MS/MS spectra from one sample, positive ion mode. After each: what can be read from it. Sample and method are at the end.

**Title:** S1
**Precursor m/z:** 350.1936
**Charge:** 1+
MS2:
(350.194 999) [C17H29NNaO5+ (precursor)]
(224.089 631) [C9H15NNaO4+]
(225.093 44)
END
The ion is C17H29NNaO5+. This ion alone may not settle the call. (p = 0.97). Retention time: 256 s.

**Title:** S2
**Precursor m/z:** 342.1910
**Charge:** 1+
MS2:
(265.143 999) [C15H21O4+]
(247.133 481) [C15H19O3+]
(154.123 354) [C9H16NO+]
(109.101 171) [C8H13+]
(123.080 165) [C8H11O+]
(171.065 163) [C8H11O4+]
(260.128 134) [C15H18NO3+]
(324.181 120) [C17H26NO5+]
(189.091 116)
(278.139 111) [C15H20NO4+]
(219.138 98) [C14H19O2+]
(266.147 96)
(124.084 91)
(137.096 90) [C9H13O+]
(283.154 77) [C15H23O5+]
(229.122 68) [C15H17O2+]
(111.117 56) [C8H15+]
(306.171 52) [C17H24NO4+]
END
The ion is C17H28NO6+. (p = 0.92). Retention time: 254 s.

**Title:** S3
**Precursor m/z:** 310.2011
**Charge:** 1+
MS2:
(247.133 999) [C15H19O3+]
(293.175 982) [C17H25O4+]
(275.164 779) [C17H23O3+]
(229.122 567) [C15H17O2+]
(246.149 530) [C15H20NO2+]
(264.159 407) [C15H22NO3+]
(247.169 223) [C16H23O2+]
(219.138 205) [C14H19O2+]
(201.127 172) [C14H17O+]
(187.112 164)
(173.132 162) [C13H17+]
(159.117 143) [C12H15+]
(205.122 141) [C13H17O2+]
(123.080 137) [C8H11O+]
(310.201 131) [C17H28NO4+ (precursor)]
(157.101 129) [C12H13+]
(185.096 120)
(233.154 116) [C15H21O2+]
END
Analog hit: Cycloheximide | CC1CC(C)C(=O)C(C(O)CC2CC(=O)N=C(O)C2)C1 | [M+H]+ | delta +28.0313 | +C2H4. Formula C17H27NO4, [M+H]+. The formula is firmer than the structure. Retention time: 257 s.

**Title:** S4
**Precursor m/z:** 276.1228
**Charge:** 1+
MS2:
(216.102 999) [C13H14NO2+]
(276.123 749) [C15H18NO4+ (precursor)]
(234.112 133) [C13H16NO3+]
(217.105 53)
END
The ion is C15H18NO4+. (p = 0.99). Retention time: 252 s.

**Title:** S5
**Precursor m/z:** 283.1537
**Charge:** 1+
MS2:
(247.133 999) [C15H19O3+]
(265.143 511) [C15H21O4+]
(219.138 258) [C14H19O2+]
(189.091 212) [C12H13O2+]
(229.122 205) [C15H17O2+]
(201.127 111) [C14H17O+]
(205.122 91) [C13H17O2+]
(143.085 84) [C11H11+]
(248.136 81)
(107.085 78) [C8H11+]
(125.096 71) [C8H13O+]
(173.132 59) [C13H17+]
(159.117 58) [C12H15+]
(187.112 55) [C13H15O+]
(183.117 54) [C14H15+]
(157.101 53) [C12H13+]
(266.147 40)
(141.054 40)
END
The ion is C15H23O5+. (p = 1.00). Retention time: 252 s.

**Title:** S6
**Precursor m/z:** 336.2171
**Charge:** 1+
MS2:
(241.159 999) [C17H21O+]
(109.065 911) [C7H9O+]
(145.101 733) [C11H13+]
(223.148 333) [C17H19+]
(161.096 309) [C11H13O+]
(116.071 261) [C5H10NO2+]
(169.101 244) [C13H13+]
(163.112 213) [C11H15O+]
(119.086 210) [C9H11+]
(318.206 190) [C19H28NO3+]
(123.080 185) [C8H11O+]
(187.112 185) [C13H15O+]
(125.060 181) [C7H9O2+]
(135.080 172) [C9H11O+]
(199.148 164) [C15H19+]
(259.169 164) [C17H23O2+]
(142.086 152) [C7H12NO2+]
(258.185 152) [C17H24NO+]
END
Likely formula C19H29NO4 ([M+H]+, ion C19H30NO4+). (p = 0.89). Retention time: 257 s.

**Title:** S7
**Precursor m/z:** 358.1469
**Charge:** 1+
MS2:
(358.147 999) [C20H24NO3S+ (precursor)]
(145.101 624) [C11H13+]
(312.142 122) [C19H22NOS+]
(214.053 106) [C9H12NO3S+]
(264.069 98) [C13H14NO3S+]
(276.069 63) [C14H14NO3S+]
(250.053 63) [C12H12NO3S+]
(288.069 48) [C15H14NO3S+]
(168.048 47) [C8H10NOS+]
(146.104 34)
(330.116 31) [C18H20NO3S+]
(226.053 30) [C10H12NO3S+]
(133.101 27) [C10H13+]
(275.061 27)
(121.101 24)
(289.077 23)
(117.070 22)
END
Ion formula probably C20H24NO3S+. (p = 0.65). Retention time: 251 s.

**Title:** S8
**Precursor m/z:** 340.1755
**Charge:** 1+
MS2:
(276.123 999) [C15H18NO4+]
(259.096 915) [C15H15O4+]
(113.060 894) [C6H9O2+]
(249.112 813) [C14H17O4+]
(258.112 762) [C15H16NO3+]
(306.170 708)
(189.091 692) [C12H13O2+]
(231.102 652) [C14H15O3+]
(248.128 640) [C14H18NO3+]
(141.091 515) [C8H13O2+]
(217.086 502)
(277.107 420) [C15H17O5+]
(230.118 405) [C14H16NO2+]
(213.091 388) [C14H13O2+]
(156.065 372) [C7H10NO3+]
(170.081 311) [C8H12NO3+]
(220.097 307) [C12H14NO3+]
(169.086 281) [C9H13O3+]
END
The ion is C17H26NO6+. (p = 0.98). Retention time: 241 s.

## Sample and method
Organism: Streptomyces sp.
Mass spectrometer: Q Exactive
Medium: ISP-2 agar
Extract: methanol
Material: culture extract
Method: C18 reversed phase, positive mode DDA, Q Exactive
Time: 14 days
Project: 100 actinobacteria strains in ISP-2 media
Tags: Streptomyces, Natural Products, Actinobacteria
